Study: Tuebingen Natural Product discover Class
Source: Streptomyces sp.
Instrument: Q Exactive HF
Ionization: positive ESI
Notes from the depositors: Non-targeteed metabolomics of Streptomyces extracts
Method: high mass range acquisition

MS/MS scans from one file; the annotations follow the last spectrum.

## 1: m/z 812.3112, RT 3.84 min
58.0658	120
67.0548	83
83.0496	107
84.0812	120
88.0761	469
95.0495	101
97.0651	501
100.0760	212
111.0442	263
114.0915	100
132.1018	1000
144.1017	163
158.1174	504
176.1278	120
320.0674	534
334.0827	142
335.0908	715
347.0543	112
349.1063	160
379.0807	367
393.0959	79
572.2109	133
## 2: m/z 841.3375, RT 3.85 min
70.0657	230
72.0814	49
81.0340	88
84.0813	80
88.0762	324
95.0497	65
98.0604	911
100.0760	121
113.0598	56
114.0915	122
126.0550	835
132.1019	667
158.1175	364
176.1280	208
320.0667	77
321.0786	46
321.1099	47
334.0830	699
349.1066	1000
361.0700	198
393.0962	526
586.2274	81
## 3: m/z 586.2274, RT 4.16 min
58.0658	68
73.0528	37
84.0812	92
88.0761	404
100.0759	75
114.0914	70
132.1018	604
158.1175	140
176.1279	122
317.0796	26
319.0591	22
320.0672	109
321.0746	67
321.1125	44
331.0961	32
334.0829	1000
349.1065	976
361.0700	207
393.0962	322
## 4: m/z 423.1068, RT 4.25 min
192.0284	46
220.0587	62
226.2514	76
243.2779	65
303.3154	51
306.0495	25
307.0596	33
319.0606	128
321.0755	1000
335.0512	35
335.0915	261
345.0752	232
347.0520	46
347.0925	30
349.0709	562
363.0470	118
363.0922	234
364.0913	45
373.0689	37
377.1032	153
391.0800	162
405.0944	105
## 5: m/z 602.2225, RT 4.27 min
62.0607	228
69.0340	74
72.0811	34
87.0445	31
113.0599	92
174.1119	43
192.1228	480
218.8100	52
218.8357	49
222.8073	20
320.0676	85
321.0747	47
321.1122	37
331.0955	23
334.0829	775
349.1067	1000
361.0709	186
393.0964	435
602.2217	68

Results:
1 (812.3112): Likely formula C41H49NO16 ([M+H]+, ion C41H50NO16+). Likely class: Anthracyclines.
Peaks:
  m/z 572.2109 C26H36O14+•
  m/z 379.0807 C21H15O7+
  m/z 320.0674 C19H12O5+•
  m/z 176.1278 C8H18NO3+
  m/z 158.1174 C8H16NO2+
  m/z 144.1017 C7H14NO2+
  m/z 132.1018 C6H14NO2+
  m/z 114.0915 C6H12NO+
  m/z 111.0442 C6H7O2+
  m/z 100.0760 C5H10NO+
  m/z 97.0651 C6H9O+
  m/z 95.0495 C6H7O+
  m/z 88.0761 C4H10NO+
  m/z 84.0812 C5H10N+
  m/z 83.0496 C5H7O+
  m/z 67.0548 C5H7+
  m/z 58.0658 C3H8N+
Candidates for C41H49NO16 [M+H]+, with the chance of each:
  1-Hydroxyauramycin B, COC(=O)C1c2cc3c(c(O)c2C(OC2CC(N(C)C)C(OC4CC5OC6CC(=O)C(C)OC6OC5C(C)O4)C(C)O2)CC1(C)O)C(=O)c1c(O)ccc(O)c1C3=O, p=0.43
  COC(=O)C1c2c(O)c3c(c(O)c2C(OC2CC(N(C)C)C(OC4CC5OC6CC(=O)C(C)OC6OC5C(C)O4)C(C)O2)CC1(C)O)C(=O)c1c(O)cccc1C3=O, p=0.05
  other, p=0.52
2 (841.3375): Likely formula C42H52N2O16 ([M+H]+, ion C42H53N2O16+). Likely class: Anthracyclines.
Peaks:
  m/z 586.2274 C30H36NO11+
  m/z 349.1066 C21H17O5+
  m/z 334.0830 C20H14O5+•
  m/z 321.0786 C7H17N2O12+
  m/z 176.1280 C8H18NO3+
  m/z 158.1175 C8H16NO2+
  m/z 132.1019 C6H14NO2+
  m/z 126.0550 C6H8NO2+
  m/z 114.0915 C6H12NO+
  m/z 113.0598 C6H9O2+
  m/z 100.0760 C5H10NO+
  m/z 98.0604 C5H8NO+
  m/z 95.0497 C6H7O+
  m/z 88.0762 C4H10NO+
  m/z 84.0813 C5H10N+
  m/z 81.0340 C5H5O+
  m/z 72.0814 C4H10N+
  m/z 70.0657 C4H8N+
Candidates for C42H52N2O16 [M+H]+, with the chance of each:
  CCC1(O)CC(OC2CC(N(C)C)C(OC3CC(O)C(OC4OC(C)C(=O)C=C4N)C(C)O3)C(C)O2)c2c(cc3c(c2O)C(=O)c2c(O)ccc(O)c2C3=O)C1C(=O)OC, p=0.44
  11-Hydroxy-aclacinomycin X, CCC1(O)CC(OC2CC(N(C)C)C(OC3CC(O)C(OC4OC(C)C(=O)C=C4N)C(C)O3)C(C)O2)c2c(O)c3c(c(O)c2C1C(=O)OC)C(=O)c1cccc(O)c1C3=O, p=0.11
  other, p=0.45
3 (586.2274): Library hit: Pyrromycin; C30H35NO11; [M+H]+; CCC1(O)CC(OC2CC(N(C)C)C(O)C(C)O2)c2c(cc3c(c2O)C(=O)c2c(O)ccc(O)c2C3=O)C1C(=O)OC. Class: Phenylpropanoids and polyketides > Anthracyclines.
Peaks:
  m/z 349.1065 C21H17O5+
  m/z 331.0961 C21H15O4+
  m/z 321.1125 C20H17O4+
  m/z 176.1279 C8H18NO3+
  m/z 158.1175 C8H16NO2+
  m/z 132.1018 C6H14NO2+
  m/z 114.0914 C6H12NO+
  m/z 100.0759 C5H10NO+
  m/z 88.0761 C4H10NO+
  m/z 84.0812 C5H10N+
  m/z 58.0658 C3H8N+
4 (423.1068): Composition C23H19O8+; not identified further.
Peaks:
  m/z 377.1032 C22H17O6+ (loss of CH2O2)
  m/z 349.0709 C20H13O6+ (loss of C3H6O2)
  m/z 335.0915 C20H15O5+ (loss of C3H4O3)
  m/z 321.0755 C19H13O5+
  m/z 319.0606 C19H11O5+
5 (602.2225): Likely formula C30H35NO12 ([M+H]+, ion C30H36NO12+). Likely class: Anthracyclines.
Peaks:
  m/z 602.2217 C30H36NO12+ (precursor)
  m/z 393.0964 C22H17O7+
  m/z 349.1067 C21H17O5+
  m/z 192.1228 C8H18NO4+
  m/z 174.1119 C8H16NO3+
  m/z 113.0599 C6H9O2+
  m/z 69.0340 C4H5O+
  m/z 62.0607 C2H8NO+
